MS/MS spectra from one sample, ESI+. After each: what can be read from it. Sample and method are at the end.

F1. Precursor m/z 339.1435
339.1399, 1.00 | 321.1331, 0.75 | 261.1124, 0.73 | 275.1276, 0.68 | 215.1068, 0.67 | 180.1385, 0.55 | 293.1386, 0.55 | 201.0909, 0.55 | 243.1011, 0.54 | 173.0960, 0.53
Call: Unknown. tR 319 s.

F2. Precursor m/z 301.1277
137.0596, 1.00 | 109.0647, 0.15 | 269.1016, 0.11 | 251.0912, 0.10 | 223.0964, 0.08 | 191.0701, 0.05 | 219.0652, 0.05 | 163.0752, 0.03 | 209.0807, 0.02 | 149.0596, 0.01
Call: Ion C14H21O7+, likely [M+H]+ of C14H20O7; structure open. tR 320 s.
Fragment ions: 269.1016 C13H17O6+ (CH4O lost); 251.0912 C13H15O5+ (CH6O2 lost); 223.0964 C12H15O4+ (C2H6O3 lost); 219.0652 C12H11O4+ (C2H10O3 lost); 191.0701 C11H11O3+; 137.0596 C8H9O2+; 109.0647 C7H9O+
Chance of each structure for C14H20O7 [M+H]+: 0.12 COC12CC3OC(C)(C1O)C1(O2)C(C)OC(=O)CC31OC; 0.88 other

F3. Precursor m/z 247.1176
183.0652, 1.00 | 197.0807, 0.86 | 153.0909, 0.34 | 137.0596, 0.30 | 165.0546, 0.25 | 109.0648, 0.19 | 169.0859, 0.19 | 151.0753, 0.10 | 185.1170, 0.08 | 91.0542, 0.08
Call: Ion C11H19O6+, likely [M+H]+ of C11H18O6; structure open. tR 322 s.
Fragment ions: 197.0807 C10H13O4+ (CH6O2 lost); 185.1170 C10H17O3+ (CH2O3 lost); 183.0652 C9H11O4+ (C2H8O2 lost); 169.0859 C9H13O3+ (C2H6O3 lost); 165.0546 C9H9O3+ (C2H10O3 lost); 153.0909 C9H13O2+ (C2H6O4 lost); 151.0753 C9H11O2+ (C2H8O4 lost); 137.0596 C8H9O2+; 109.0648 C7H9O+; 91.0542 C7H7+

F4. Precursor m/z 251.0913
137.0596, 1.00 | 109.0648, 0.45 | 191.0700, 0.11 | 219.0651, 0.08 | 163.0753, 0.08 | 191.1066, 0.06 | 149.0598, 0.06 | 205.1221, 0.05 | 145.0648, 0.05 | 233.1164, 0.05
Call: Ion formula C13H15O5+; adduct and structure open. tR 323 s.
Fragment ions: 219.0651 C12H11O4+ (CH4O lost); 191.0700 C11H11O3+ (C2H4O2 lost); 163.0753 C10H11O2+ (C3H4O3 lost); 149.0598 C9H9O2+; 145.0648 C10H9O+; 137.0596 C8H9O2+; 109.0648 C7H9O+

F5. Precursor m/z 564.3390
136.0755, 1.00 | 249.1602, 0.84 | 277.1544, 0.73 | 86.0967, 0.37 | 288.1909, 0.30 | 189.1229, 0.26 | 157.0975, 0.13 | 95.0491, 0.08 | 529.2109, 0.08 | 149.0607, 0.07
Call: Ion C28H46N5O7+, likely [M+H]+ of C28H45N5O7; structure open. tR 325 s.
Fragment ions: 288.1909 C13H26N3O4+; 277.1544 C15H21N2O3+; 249.1602 C14H21N2O2+; 189.1229 C8H17N2O3+; 157.0975 C7H13N2O2+; 136.0755 C8H10NO+; 95.0491 C6H7O+; 86.0967 C5H12N+

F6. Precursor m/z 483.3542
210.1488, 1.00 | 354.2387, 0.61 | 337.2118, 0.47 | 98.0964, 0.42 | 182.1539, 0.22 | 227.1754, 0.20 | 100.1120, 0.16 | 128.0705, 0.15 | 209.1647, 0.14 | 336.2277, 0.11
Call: Ion C25H47N4O5+, likely [M+H]+ of C25H46N4O5; structure open. tR 325 s.
Fragment ions: 354.2387 C18H32N3O4+; 337.2118 C18H29N2O4+; 336.2277 C18H30N3O3+; 227.1754 C12H23N2O2+; 210.1488 C12H20NO2+; 209.1647 C12H21N2O+; 182.1539 C11H20NO+; 128.0705 C6H10NO2+; 100.1120 C6H14N+; 98.0964 C6H12N+

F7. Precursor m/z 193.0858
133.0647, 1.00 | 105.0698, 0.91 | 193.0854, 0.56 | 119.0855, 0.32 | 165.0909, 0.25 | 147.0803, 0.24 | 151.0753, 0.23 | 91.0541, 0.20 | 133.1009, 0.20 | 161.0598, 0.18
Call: Ion formula C11H13O3+; adduct and structure open. tR 328 s.
Fragment ions: 193.0854 C11H13O3+ (precursor); 165.0909 C10H13O2+ (CO lost); 161.0598 C10H9O2+ (CH4O lost); 151.0753 C9H11O2+ (C2H2O lost); 147.0803 C10H11O+ (CH2O2 lost); 133.0647 C9H9O+ (C2H4O2 lost); 119.0855 C9H11+ (C2H2O3 lost); 105.0698 C8H9+ (C3H4O3 lost); 91.0541 C7H7+

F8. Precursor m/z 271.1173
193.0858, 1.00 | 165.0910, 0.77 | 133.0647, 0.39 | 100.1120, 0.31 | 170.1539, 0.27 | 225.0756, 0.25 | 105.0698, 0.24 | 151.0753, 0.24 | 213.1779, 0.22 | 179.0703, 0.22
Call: Ion C13H19O6+, likely [M+H]+ of C13H18O6; structure open. tR 328 s.
Fragment ions: 225.0756 C11H13O5+ (C2H6O lost); 193.0858 C11H13O3+ (C2H6O3 lost); 179.0703 C10H11O3+ (C3H8O3 lost); 165.0910 C10H13O2+; 151.0753 C9H11O2+; 133.0647 C9H9O+; 105.0698 C8H9+

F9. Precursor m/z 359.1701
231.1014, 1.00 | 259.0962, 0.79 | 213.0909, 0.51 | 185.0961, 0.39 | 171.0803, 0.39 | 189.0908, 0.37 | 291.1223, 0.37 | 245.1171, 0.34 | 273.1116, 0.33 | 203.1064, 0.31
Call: Ion C17H27O8+, likely [M+H]+ of C17H26O8; structure open. tR 331 s.
Fragment ions: 291.1223 C16H19O5+ (CH8O3 lost); 273.1116 C16H17O4+ (CH10O4 lost); 259.0962 C15H15O4+; 245.1171 C15H17O3+; 231.1014 C14H15O3+; 213.0909 C14H13O2+; 189.0908 C12H13O2+; 185.0961 C13H13O+; 171.0803 C12H11O+

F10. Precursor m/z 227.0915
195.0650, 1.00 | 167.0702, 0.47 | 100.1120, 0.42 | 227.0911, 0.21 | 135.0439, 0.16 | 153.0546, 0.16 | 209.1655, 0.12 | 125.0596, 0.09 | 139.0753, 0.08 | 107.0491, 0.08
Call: Ion C11H15O5+, likely [M+H]+ of C11H14O5; structure open. tR 338 s.
Fragment ions: 227.0911 C11H15O5+ (precursor); 195.0650 C10H11O4+ (CH4O lost); 167.0702 C9H11O3+ (C2H4O2 lost); 153.0546 C8H9O3+ (C3H6O2 lost); 139.0753 C8H11O2+ (C3H4O3 lost); 135.0439 C8H7O2+ (C3H8O3 lost); 125.0596 C7H9O2+; 107.0491 C7H7O+

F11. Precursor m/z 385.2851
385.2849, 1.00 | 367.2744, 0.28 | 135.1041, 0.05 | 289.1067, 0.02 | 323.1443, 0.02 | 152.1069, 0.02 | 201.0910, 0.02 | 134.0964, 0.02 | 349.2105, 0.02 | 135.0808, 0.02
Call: Ion formula C24H37N2O2+; adduct and structure open. tR 343 s.
Fragment ions: 385.2849 C24H37N2O2+ (precursor); 367.2744 C24H35N2O+ (H2O lost); 201.0910 C13H13O2+; 152.1069 C9H14NO+; 135.1041 C9H13N+•; 135.0808 C9H11O+; 134.0964 C9H12N+

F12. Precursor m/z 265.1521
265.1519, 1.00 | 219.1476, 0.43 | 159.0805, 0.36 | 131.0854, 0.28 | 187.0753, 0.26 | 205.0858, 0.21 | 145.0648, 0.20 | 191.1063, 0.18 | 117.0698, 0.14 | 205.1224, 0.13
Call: Ion formula C12H22N2NaO3+; adduct and structure open. Another ion of the same compound would help confirm this. tR 349 s.
Fragment ions: 265.1519 C12H22N2NaO3+ (precursor); 219.1476 C11H20N2NaO+ (CH2O2 lost); 191.1063 C12H15O2+ (H7N2NaO lost); 159.0805 C11H11O+; 145.0648 C10H9O+; 131.0854 C10H11+; 117.0698 C9H9+

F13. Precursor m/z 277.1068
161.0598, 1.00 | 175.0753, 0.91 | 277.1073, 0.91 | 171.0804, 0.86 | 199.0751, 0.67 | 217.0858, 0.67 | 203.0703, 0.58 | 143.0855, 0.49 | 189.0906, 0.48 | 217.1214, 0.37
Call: Ion formula C15H17O5+; adduct and structure open. tR 364 s.
Fragment ions: 277.1073 C15H17O5+ (precursor); 217.0858 C13H13O3+ (C2H4O2 lost); 203.0703 C12H11O3+ (C3H6O2 lost); 199.0751 C13H11O2+ (C2H6O3 lost); 189.0906 C12H13O2+ (C3H4O3 lost); 175.0753 C11H11O2+; 171.0804 C12H11O+; 161.0598 C10H9O2+; 143.0855 C11H11+

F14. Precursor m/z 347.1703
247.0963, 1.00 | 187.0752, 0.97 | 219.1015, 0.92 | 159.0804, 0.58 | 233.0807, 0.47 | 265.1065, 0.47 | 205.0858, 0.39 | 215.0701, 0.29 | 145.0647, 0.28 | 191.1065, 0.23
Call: Ion C16H27O8+, likely [M+H]+ of C16H26O8; structure open. tR 365 s.
Fragment ions: 265.1065 C14H17O5+ (C2H10O3 lost); 247.0963 C14H15O4+; 233.0807 C13H13O4+; 219.1015 C13H15O3+; 215.0701 C13H11O3+; 187.0752 C12H11O2+; 159.0804 C11H11O+; 145.0647 C10H9O+

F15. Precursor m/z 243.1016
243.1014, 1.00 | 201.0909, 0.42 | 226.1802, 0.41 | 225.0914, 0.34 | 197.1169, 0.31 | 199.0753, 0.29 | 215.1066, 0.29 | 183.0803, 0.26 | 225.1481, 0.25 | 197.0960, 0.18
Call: Ion formula C15H15O3+; adduct and structure open. tR 371 s.
Fragment ions: 243.1014 C15H15O3+ (precursor); 225.0914 C15H13O2+ (H2O lost); 215.1066 C14H15O2+ (CO lost); 201.0909 C13H13O2+ (C2H2O lost); 199.0753 C13H11O2+ (C2H4O lost); 197.0960 C14H13O+ (CH2O2 lost); 183.0803 C13H11O+ (C2H4O2 lost)
Chance of each structure: 0.07 isosecotanapartholide, C=C1C(=O)OC(C2=C(C)C(O)CC2=O)C1CCC(C)=O as [M+H-2H2O]+; 0.03 CC12C=C(CCC(=O)O)C(C)(OO1)c1ccccc12 as [M+H-H2O]+; 0.90 other

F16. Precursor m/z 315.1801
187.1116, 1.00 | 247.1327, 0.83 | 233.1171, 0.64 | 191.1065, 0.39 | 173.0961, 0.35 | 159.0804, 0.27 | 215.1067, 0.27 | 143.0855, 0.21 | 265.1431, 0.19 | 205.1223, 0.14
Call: Ion formula C16H27O6+; adduct and structure open. tR 373 s.
Fragment ions: 265.1431 C15H21O4+ (CH6O2 lost); 247.1327 C15H19O3+ (CH8O3 lost); 233.1171 C14H17O3+ (C2H10O3 lost); 215.1067 C14H15O2+; 205.1223 C13H17O2+; 187.1116 C13H15O+; 173.0961 C12H13O+; 159.0804 C11H11O+; 143.0855 C11H11+

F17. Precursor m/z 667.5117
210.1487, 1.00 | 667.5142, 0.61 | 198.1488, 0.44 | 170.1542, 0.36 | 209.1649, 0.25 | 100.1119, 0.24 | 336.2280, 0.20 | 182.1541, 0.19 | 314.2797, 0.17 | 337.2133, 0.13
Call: Ion C35H67N6O6+, likely [M+H]+ of C35H66N6O6; structure open. tR 378 s.
Fragment ions: 667.5142 C35H67N6O6+ (precursor); 336.2280 C18H30N3O3+; 314.2797 C17H36N3O2+; 210.1487 C12H20NO2+; 209.1649 C12H21N2O+; 198.1488 C11H20NO2+; 182.1541 C11H20NO+; 170.1542 C10H20NO+; 100.1119 C6H14N+

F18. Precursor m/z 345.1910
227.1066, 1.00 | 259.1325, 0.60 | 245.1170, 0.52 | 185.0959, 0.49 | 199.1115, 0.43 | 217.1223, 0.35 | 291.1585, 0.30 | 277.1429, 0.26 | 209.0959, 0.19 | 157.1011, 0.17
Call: Ion C17H29O7+, likely [M+H]+ of C17H28O7; structure open. tR 382 s.
Fragment ions: 291.1585 C17H23O4+ (3 H2O lost); 277.1429 C16H21O4+ (CH8O3 lost); 259.1325 C16H19O3+ (CH10O4 lost); 245.1170 C15H17O3+; 227.1066 C15H15O2+; 217.1223 C14H17O2+; 199.1115 C14H15O+; 185.0959 C13H13O+; 157.1011 C12H13+

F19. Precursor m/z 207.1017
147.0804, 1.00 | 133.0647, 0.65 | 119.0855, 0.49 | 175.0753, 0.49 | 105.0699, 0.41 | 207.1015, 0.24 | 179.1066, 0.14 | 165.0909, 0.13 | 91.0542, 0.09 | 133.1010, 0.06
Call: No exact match. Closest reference: 5-Methylmellein, Cc1ccc(O)c2c1CC(C)OC2=O ([M+H]+ 193.0859), shifted by +14.0157 (+CH2). That gives C12H14O3 ([M+H]+). The formula is firmer than the structure. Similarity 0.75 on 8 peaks. tR 385 s.
Fragment ions: 207.1015 C12H15O3+ (precursor); 179.1066 C11H15O2+ (CO lost); 175.0753 C11H11O2+ (CH4O lost); 165.0909 C10H13O2+ (C2H2O lost); 147.0804 C10H11O+ (C2H4O2 lost); 133.1010 C10H13+ (C2H2O3 lost); 119.0855 C9H11+ (C3H4O3 lost); 105.0699 C8H9+; 91.0542 C7H7+

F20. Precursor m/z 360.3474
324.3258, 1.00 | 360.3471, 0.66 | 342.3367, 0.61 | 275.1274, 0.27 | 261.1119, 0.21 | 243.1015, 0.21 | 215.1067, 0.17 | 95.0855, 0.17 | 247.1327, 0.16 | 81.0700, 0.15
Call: Ion C21H46NO3+, likely [M+H]+ of C21H45NO3; structure open. tR 386 s.
Fragment ions: 360.3471 C21H46NO3+ (precursor); 342.3367 C21H44NO2+ (H2O lost); 324.3258 C21H42NO+ (2 H2O lost); 95.0855 C7H11+; 81.0700 C6H9+

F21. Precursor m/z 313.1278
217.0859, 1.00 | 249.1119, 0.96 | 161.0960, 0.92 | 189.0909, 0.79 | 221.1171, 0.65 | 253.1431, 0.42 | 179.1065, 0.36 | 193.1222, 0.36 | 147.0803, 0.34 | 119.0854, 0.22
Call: Ion C15H21O7+, likely [M+H]+ of C15H20O7; structure open. tR 389 s.
Fragment ions: 249.1119 C14H17O4+ (CH2O2 + H2O lost); 221.1171 C13H17O3+ (C2H4O4 lost); 217.0859 C13H13O3+ (C2H8O4 lost); 193.1222 C12H17O2+; 189.0909 C12H13O2+; 179.1065 C11H15O2+; 161.0960 C11H13O+; 147.0803 C10H11O+; 119.0854 C9H11+

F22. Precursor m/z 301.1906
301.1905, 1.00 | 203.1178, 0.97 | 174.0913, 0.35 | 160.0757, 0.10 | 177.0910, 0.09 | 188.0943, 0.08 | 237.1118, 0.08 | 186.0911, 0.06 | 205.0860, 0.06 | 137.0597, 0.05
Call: Ion formula C18H25N2O2+; adduct and structure open. tR 397 s.
Fragment ions: 301.1905 C18H25N2O2+ (precursor); 203.1178 C12H15N2O+ (C6H10O lost); 186.0911 C12H12NO+; 177.0910 C11H13O2+; 174.0913 C11H12NO+; 160.0757 C10H10NO+; 137.0597 C8H9O2+

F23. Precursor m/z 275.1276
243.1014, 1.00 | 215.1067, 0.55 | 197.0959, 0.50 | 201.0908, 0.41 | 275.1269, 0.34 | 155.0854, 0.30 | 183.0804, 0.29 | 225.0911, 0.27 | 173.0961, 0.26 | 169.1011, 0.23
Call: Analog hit: a known compound | C=C1C(=O)OC2C1CC=C(C)C1C(=O)C=C(CO)C12 | [M+H]+ | delta +14.0157 | +CH2. That gives C16H18O4 ([M+H]+). The link is tentative. tR 398 s.
Fragment ions: 275.1269 C16H19O4+ (precursor); 243.1014 C15H15O3+ (CH4O lost); 225.0911 C15H13O2+ (CH6O2 lost); 215.1067 C14H15O2+ (C2H4O2 lost); 201.0908 C13H13O2+ (C3H6O2 lost); 197.0959 C14H13O+ (C2H6O3 lost); 173.0961 C12H13O+; 169.1011 C13H13+; 155.0854 C12H11+

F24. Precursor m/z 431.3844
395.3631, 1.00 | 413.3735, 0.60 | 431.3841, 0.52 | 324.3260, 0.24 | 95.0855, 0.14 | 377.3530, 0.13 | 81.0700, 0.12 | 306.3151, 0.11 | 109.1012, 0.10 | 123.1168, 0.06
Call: Ion C24H51N2O4+, likely [M+H]+ of C24H50N2O4; structure open. tR 406 s.
Fragment ions: 431.3841 C24H51N2O4+ (precursor); 413.3735 C24H49N2O3+ (H2O lost); 395.3631 C24H47N2O2+ (2 H2O lost); 377.3530 C24H45N2O+ (3 H2O lost); 324.3260 C21H42NO+; 306.3151 C21H40N+; 123.1168 C9H15+; 109.1012 C8H13+; 95.0855 C7H11+; 81.0700 C6H9+

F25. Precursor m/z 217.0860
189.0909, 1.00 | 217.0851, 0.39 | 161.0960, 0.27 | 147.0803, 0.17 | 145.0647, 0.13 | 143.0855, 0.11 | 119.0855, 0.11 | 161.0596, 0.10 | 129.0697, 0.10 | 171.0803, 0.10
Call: Ion formula C13H13O3+; adduct and structure open. tR 409 s.
Fragment ions: 217.0851 C13H13O3+ (precursor); 189.0909 C12H13O2+ (CO lost); 171.0803 C12H11O+ (CH2O2 lost); 161.0960 C11H13O+ (C2O2 lost); 161.0596 C10H9O2+ (C3H4O lost); 147.0803 C10H11O+ (C3H2O2 lost); 145.0647 C10H9O+ (C3H4O2 lost); 143.0855 C11H11+ (C2H2O3 lost); 129.0697 C10H9+ (C3H4O3 lost); 119.0855 C9H11+ (C4H2O3 lost)

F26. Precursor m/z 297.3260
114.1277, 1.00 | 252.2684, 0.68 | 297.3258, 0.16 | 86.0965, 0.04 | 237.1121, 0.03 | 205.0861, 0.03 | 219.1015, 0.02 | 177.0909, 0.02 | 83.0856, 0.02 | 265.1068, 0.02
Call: Ion C19H41N2+, likely [M+H]+ of C19H40N2; structure open. Class: Organonitrogen compounds. tR 410 s.
Fragment ions: 297.3258 C19H41N2+ (precursor); 252.2684 C17H34N+ (C2H7N lost); 114.1277 C7H16N+; 86.0965 C5H12N+
Chance of each structure for C19H40N2 [M+H]+: 0.13 CN(C)CCCCCNC1CCCCCCCCCCC1 (in silico); 0.87 other

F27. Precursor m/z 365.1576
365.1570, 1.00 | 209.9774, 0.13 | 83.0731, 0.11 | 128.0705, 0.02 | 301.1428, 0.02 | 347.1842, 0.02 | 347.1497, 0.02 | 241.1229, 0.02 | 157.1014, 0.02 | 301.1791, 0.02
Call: Ion C17H26NaO7+, likely [M+Na]+ of C17H26O7; structure open. Another ion of the same compound would help confirm this. tR 411 s.
Fragment ions: 365.1570 C17H26NaO7+ (precursor); 241.1229 C16H17O2+; 157.1014 C12H13+

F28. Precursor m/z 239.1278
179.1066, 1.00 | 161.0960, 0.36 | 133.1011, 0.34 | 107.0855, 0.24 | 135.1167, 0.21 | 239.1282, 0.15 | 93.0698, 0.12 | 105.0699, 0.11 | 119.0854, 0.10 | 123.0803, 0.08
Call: Level 3: related to the [M+H]+ ion of Loliolide, CC1(C)CC(O)CC2(C)OC(=O)C=C12, with +C2H2O (+42.0106 Da). Ion C13H19O4+, neutral C13H18O4. Suggests an acetyl group added. The scaffold is a hypothesis. tR 439 s.
Fragment ions: 239.1282 C13H19O4+ (precursor); 179.1066 C11H15O2+ (C2H4O2 lost); 161.0960 C11H13O+ (C2H6O3 lost); 135.1167 C10H15+; 133.1011 C10H13+; 123.0803 C8H11O+; 119.0854 C9H11+; 107.0855 C8H11+; 105.0699 C8H9+; 93.0698 C7H9+

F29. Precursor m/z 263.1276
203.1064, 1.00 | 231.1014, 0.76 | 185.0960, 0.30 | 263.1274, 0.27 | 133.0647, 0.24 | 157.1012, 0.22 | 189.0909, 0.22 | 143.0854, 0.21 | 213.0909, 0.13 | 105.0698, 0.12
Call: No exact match. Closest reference: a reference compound, COC(=O)C1=CC(O)C23OOC1CC2(C)CCC3C(C)C ([M+H-2H2O]+ 261.1485), shifted by +1.9793 (+O -CH2). That gives C15H19O4+. Treat the relationship as a lead only. tR 442 s.
Fragment ions: 263.1274 C15H19O4+ (precursor); 231.1014 C14H15O3+ (CH4O lost); 213.0909 C14H13O2+ (CH6O2 lost); 203.1064 C13H15O2+ (C2H4O2 lost); 189.0909 C12H13O2+ (C3H6O2 lost); 185.0960 C13H13O+ (C2H6O3 lost); 157.1012 C12H13+; 143.0854 C11H11+; 133.0647 C9H9O+; 105.0698 C8H9+

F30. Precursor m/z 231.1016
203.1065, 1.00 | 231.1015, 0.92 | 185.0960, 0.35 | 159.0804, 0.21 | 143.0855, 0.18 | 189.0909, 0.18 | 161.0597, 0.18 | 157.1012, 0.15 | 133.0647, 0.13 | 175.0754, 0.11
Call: Ion formula C14H15O3+; adduct and structure open. tR 443 s.
Fragment ions: 231.1015 C14H15O3+ (precursor); 203.1065 C13H15O2+ (CO lost); 189.0909 C12H13O2+ (C2H2O lost); 185.0960 C13H13O+ (CH2O2 lost); 175.0754 C11H11O2+ (C3H4O lost); 161.0597 C10H9O2+ (C4H6O lost); 159.0804 C11H11O+ (C3H4O2 lost); 157.1012 C12H13+ (C2H2O3 lost); 143.0855 C11H11+ (C3H4O3 lost); 133.0647 C9H9O+ (C5H6O2 lost)

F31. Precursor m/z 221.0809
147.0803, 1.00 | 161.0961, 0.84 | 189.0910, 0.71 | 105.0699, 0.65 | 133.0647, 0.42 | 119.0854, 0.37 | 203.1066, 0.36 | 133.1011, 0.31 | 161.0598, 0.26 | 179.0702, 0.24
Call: Ion formula C12H13O4+; adduct and structure open. tR 451 s.
Fragment ions: 179.0702 C10H11O3+ (C2H2O lost); 161.0598 C10H9O2+ (C2H4O2 lost); 147.0803 C10H11O+ (C2H2O3 lost); 133.1011 C10H13+ (C2O4 lost); 133.0647 C9H9O+ (C3H4O3 lost); 119.0854 C9H11+; 105.0699 C8H9+

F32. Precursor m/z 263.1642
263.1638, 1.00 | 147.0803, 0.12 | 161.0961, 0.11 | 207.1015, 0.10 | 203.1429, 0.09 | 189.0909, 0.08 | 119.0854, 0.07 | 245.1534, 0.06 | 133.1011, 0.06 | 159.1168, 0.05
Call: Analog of Terrecyclic Acid (C=C1C(=O)CC2C3CCC(C(=O)O)C12CC3(C)C); mass difference +14.0157, +CH2. Likely C16H22O3, observed as [M+H]+. The scaffold is a hypothesis. tR 455 s.
Fragment ions: 263.1638 C16H23O3+ (precursor); 245.1534 C16H21O2+ (H2O lost); 207.1015 C12H15O3+ (C4H8 lost); 203.1429 C14H19O+ (C2H4O2 lost); 189.0909 C12H13O2+ (C4H10O lost); 161.0961 C11H13O+; 159.1168 C12H15+; 147.0803 C10H11O+; 133.1011 C10H13+; 119.0854 C9H11+

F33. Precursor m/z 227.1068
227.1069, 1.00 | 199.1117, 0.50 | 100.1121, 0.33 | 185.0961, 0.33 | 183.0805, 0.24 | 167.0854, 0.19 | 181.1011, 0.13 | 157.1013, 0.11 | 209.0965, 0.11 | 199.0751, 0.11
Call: Ion formula C15H15O2+; adduct and structure open. tR 462 s.
Fragment ions: 227.1069 C15H15O2+ (precursor); 209.0965 C15H13O+ (H2O lost); 199.1117 C14H15O+ (CO lost); 199.0751 C13H11O2+ (C2H4 lost); 185.0961 C13H13O+ (C2H2O lost); 183.0805 C13H11O+ (C2H4O lost); 181.1011 C14H13+ (CH2O2 lost); 167.0854 C13H11+ (C2H4O2 lost); 157.1013 C12H13+ (C3H2O2 lost)

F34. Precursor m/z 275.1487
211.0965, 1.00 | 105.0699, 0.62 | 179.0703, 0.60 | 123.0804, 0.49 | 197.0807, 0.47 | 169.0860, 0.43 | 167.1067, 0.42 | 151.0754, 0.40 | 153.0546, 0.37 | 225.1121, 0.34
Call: Ion C13H23O6+, likely [M+H]+ of C13H22O6; structure open. tR 463 s.
Fragment ions: 225.1121 C12H17O4+ (CH6O2 lost); 211.0965 C11H15O4+ (C2H8O2 lost); 197.0807 C10H13O4+ (C3H10O2 lost); 179.0703 C10H11O3+ (C3H12O3 lost); 169.0860 C9H13O3+; 167.1067 C10H15O2+; 151.0754 C9H11O2+; 123.0804 C8H11O+; 105.0699 C8H9+

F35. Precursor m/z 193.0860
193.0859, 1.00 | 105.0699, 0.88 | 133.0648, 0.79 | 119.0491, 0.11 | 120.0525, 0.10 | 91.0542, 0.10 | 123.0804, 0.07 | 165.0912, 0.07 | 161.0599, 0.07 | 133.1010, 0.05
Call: Ion formula C11H13O3+; adduct and structure open. tR 467 s.
Fragment ions: 193.0859 C11H13O3+ (precursor); 165.0912 C10H13O2+ (CO lost); 161.0599 C10H9O2+ (CH4O lost); 133.0648 C9H9O+ (C2H4O2 lost); 123.0804 C8H11O+ (C3H2O2 lost); 119.0491 C8H7O+ (C3H6O2 lost); 105.0699 C8H9+ (C3H4O3 lost); 91.0542 C7H7+

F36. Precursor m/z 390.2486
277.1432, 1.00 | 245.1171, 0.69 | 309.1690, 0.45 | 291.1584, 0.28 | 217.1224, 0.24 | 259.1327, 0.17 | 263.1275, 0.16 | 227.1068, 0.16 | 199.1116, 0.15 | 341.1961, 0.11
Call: Ion C19H36NO7+, likely [M+NH4]+ of C19H32O7; structure open. tR 476 s.
Fragment ions: 341.1961 C18H29O6+ (CH7NO lost); 309.1690 C17H25O5+ (C2H11NO2 lost); 291.1584 C17H23O4+ (C2H13NO3 lost); 277.1432 C16H21O4+; 259.1327 C16H19O3+; 199.1116 C14H15O+

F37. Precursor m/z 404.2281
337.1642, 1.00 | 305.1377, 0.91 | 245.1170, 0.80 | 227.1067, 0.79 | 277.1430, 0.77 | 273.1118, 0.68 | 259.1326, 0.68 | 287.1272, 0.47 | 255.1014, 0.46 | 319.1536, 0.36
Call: Ion C19H34NO8+, likely [M+NH4]+ of C19H30O8; structure open. tR 479 s.
Fragment ions: 337.1642 C18H25O6+ (CH9NO2 lost); 319.1536 C18H23O5+ (CH11NO3 lost); 305.1377 C17H21O5+ (C2H13NO3 lost); 287.1272 C17H19O4+; 277.1430 C16H21O4+; 273.1118 C16H17O4+; 259.1326 C16H19O3+

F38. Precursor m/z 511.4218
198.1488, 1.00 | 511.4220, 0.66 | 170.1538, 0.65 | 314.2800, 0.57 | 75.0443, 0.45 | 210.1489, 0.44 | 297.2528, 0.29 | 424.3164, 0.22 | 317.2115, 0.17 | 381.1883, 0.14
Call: Ion C28H55N4O4+, likely [M+H]+ of C28H54N4O4; structure open. tR 479 s.
Fragment ions: 511.4220 C28H55N4O4+ (precursor); 424.3164 C23H42N3O4+ (C5H13N lost); 314.2800 C17H36N3O2+; 297.2528 C17H33N2O2+; 210.1489 C12H20NO2+; 198.1488 C11H20NO2+; 170.1538 C10H20NO+; 75.0443 C3H7O2+
Chance of each structure for C28H54N4O4 [M+H]+: 0.17 CCCCCNC(=O)CCCCC(=O)NCCCCCCNC(=O)CCCCC(=O)NCCCCC (in silico); 0.83 other

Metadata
Source given for the study: environmental samples
Acquired on: Q Exactive
Extract: solid phase extraction (PPL), methanol
Material: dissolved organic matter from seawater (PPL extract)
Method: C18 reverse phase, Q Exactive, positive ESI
Study: Lab ETNP 2017 and 2018
